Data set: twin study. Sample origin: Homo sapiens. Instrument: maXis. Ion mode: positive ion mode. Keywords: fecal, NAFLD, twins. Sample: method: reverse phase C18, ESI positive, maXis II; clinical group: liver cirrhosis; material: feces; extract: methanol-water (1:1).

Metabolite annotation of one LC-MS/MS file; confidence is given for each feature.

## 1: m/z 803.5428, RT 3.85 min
337.2513 [97] C24H33O+
355.2609 [265] C24H35O2+
356.2671 [131]
373.2736 [180]
374.2821 [69]
391.2853 [160]
392.2888 [149]
409.3151 [57] C21H45O7+
410.2554 [49]
411.2194 [78]
413.2680 [999] C26H37O4+
414.2692 [227]
429.2322 [102]
447.2411 [400]
448.2440 [99]
465.2551 [87]
614.4075 [46]
Annotation?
Ion formula C48H76NaO8+; adduct and structure open.

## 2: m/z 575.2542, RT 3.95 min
235.0775 [82]
238.1039 [85]
248.0851 [138] C17H11FN+
249.0934 [83]
250.1017 [714] C17H13FN+
251.1072 [166]
276.1176 [187] C19H15FN+
277.1228 [86]
292.1508 [205]
293.1494 [94] C12H22FN2O5+
362.1530 [92]
380.1662 [123] C26H21FN2+•
422.2104 [87]
440.2249 [999] C29H29FN2O+•
441.2282 [166]
466.2036 [300] C30H27FN2O2+•
467.2059 [94]
575.2563 [298] precursor
What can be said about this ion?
[M+H]+ of C33H35FN2O6: para-Hydroxyatorvastatin, CC(C)c1c(C(=O)Nc2ccc(O)cc2)c(-c2ccccc2)c(-c2ccc(F)cc2)n1CCC(O)CC(O)CC(=O)O, or an isomer much like it. Likely class: Pyrroles.
Structure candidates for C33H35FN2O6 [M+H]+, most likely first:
  para-Hydroxyatorvastatin, CC(C)c1c(C(=O)Nc2ccc(O)cc2)c(-c2ccccc2)c(-c2ccc(F)cc2)n1CCC(O)CC(O)CC(=O)O: 0.40
  ortho-Hydroxyatorvastatin, CC(C)c1c(C(=O)Nc2ccccc2O)c(-c2ccccc2)c(-c2ccc(F)cc2)n1CCC(O)CC(O)CC(=O)O: 0.12
  other: 0.48

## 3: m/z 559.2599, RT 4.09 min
250.1015 [298] C17H13FN+
251.0996 [46]
276.1155 [103]
292.1510 [76]
362.1540 [49] C23H21FNO2+
422.2096 [48]
423.2103 [48] C30H28FO+
440.2236 [999]
441.2258 [237]
466.2047 [67]
559.2580 [350] precursor
Identity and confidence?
Ion C33H36FN2O5+, likely [M+H]+ of C33H35FN2O5; structure open. Likely class: Pyrroles.

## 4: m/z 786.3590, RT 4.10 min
95.0835 [101]
107.0843 [94] C8H11+
123.0782 [199] C6H9N3+•
135.0773 [64]
145.1003 [83] C11H13+
151.0750 [243] C9H11O2+
163.1104 [158] C11H15O+
191.1068 [69]
347.0992 [143] C17H17NO7+•
362.1126 [396] C20H16N3O4+
363.1197 [149] C20H17N3O4+•
466.1751 [62]
752.3140 [74] C42H46N3O10+ (CH6O lost)
754.3306 [999] C42H48N3O10+ (CH4O lost)
755.3361 [323]
756.3397 [98]
784.3421 [61]
786.3588 [517] precursor
Identity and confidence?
[M+H]+ of C43H51N3O11: Rifaximin, COC1C=COC2(C)Oc3c(C)c(O)c4c(O)c(c5c(nc6cc(C)ccn65)c4c3C2=O)NC(=O)C(C)=CC=CC(C)C(O)C(C)C(O)C(C)C(OC(C)=O)C1C, or an isomer much like it.
Structure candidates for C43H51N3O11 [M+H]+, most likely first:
  Rifaximin, COC1C=COC2(C)Oc3c(C)c(O)c4c(O)c(c5c(nc6cc(C)ccn65)c4c3C2=O)NC(=O)C(C)=CC=CC(C)C(O)C(C)C(O)C(C)C(OC(C)=O)C1C: 0.47
  COC1C=COC2(C)Oc3c(C)c(O)c4c(c3C2=O)C(=N)C(Nc2ccccc2)=C(NC(=O)C(C)=CC=CC(C)C(O)C(C)C(O)C(C)C(OC(C)=O)C1C)C4=O: 0.18
  CCc1ccn2c(c1)nc1c3c4c5cc(O)c3c(O)c(c12)NC(=O)C(C)=CC=CC(C)C(O)C(C)C(O)C(C)C(OC(C)=O)C(C)C(OC)C=COC(C)(O5)C4=O: 0.04
  other: 0.31

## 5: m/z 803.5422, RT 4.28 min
123.0795 [51] C8H11O+
151.0736 [80]
163.1113 [63] C11H15O+
347.1049 [61]
355.2639 [113]
356.2643 [55]
362.1130 [169] C22H18O5+•
363.1159 [89]
373.2751 [51]
413.2666 [999] C26H37O4+
414.2670 [270]
447.2429 [191]
448.2458 [50]
768.3496 [239]
769.3486 [101]
770.3495 [48]
800.3727 [95]
801.3759 [55]
Best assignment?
Ion formula C48H76NaO8+; adduct and structure open.

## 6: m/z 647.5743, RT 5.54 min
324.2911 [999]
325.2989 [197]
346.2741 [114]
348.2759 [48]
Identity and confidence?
Unassigned.

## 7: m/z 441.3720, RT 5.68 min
95.0844 [543] C7H11+
107.0849 [282] C8H11+
111.0798 [363] C7H11O+
119.0860 [367] C9H11+
121.0993 [298]
123.1160 [292] C9H15+
133.1000 [402] C10H13+
135.1175 [299]
161.1321 [326] C12H17+
163.1467 [454] C12H19+
175.1467 [378] C13H19+
203.1785 [537] C15H23+
215.1796 [280]
217.1964 [299]
221.1882 [650] C15H25O+
247.2034 [291]
423.3615 [999] C30H47O+ (H2O lost)
441.3700 [753] precursor
Which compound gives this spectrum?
Ion formula C30H49O2+; adduct and structure open. Likely class: Prenol lipids.

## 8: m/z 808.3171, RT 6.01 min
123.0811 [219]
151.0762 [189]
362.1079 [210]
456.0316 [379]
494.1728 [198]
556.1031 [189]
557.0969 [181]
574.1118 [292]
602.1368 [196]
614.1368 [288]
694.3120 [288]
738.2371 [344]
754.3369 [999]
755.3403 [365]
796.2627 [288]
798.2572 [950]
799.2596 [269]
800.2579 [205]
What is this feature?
Not annotated.

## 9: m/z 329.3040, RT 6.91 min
79.0532 [247] C6H7+
83.0853 [272] C6H11+
95.0837 [219]
97.0645 [346] C6H9O+
97.1017 [337] C7H13+
107.0875 [200]
109.0996 [288]
121.1005 [197] C9H13+
135.1167 [485] C10H15+
149.1315 [362] C11H17+
163.1480 [260] C12H19+
191.1755 [218]
247.2417 [999] C18H31+ (C2H10O3 lost)
248.2453 [365]
265.2523 [980] C18H33O+ (C2H8O2 lost)
266.2555 [429]
311.2961 [434]
312.2999 [210]
What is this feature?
Ion C20H41O3+, likely [M+H]+ of C20H40O3; structure open. Likely class: Fatty Acyls.
Structure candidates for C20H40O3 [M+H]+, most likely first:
  ethyl 12-hydroxyoctadecanoate, CCCCCCC(O)CCCCCCCCCCC(=O)OCC: 0.09
  ethyl 10-hydroxyoctadecanoate, CCCCCCCCC(O)CCCCCCCCC(=O)OCC: 0.07
  ethyl 9-hydroxyoctadecanoate, CCCCCCCCCC(O)CCCCCCCC(=O)OCC: 0.06
  other: 0.78

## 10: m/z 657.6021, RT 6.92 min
81.0671 [41]
97.0989 [90]
107.0887 [51]
121.0990 [53]
135.1165 [72] C10H15+
149.1315 [49] C11H17+
163.1478 [55] C12H19+
181.1590 [41]
247.2412 [52] C18H31+
265.2518 [102] C18H33O+
311.2939 [999] C20H39O2+
312.3017 [166]
What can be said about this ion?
Ion formula C40H81O6+; adduct and structure open. Likely class: Fatty Acyls.
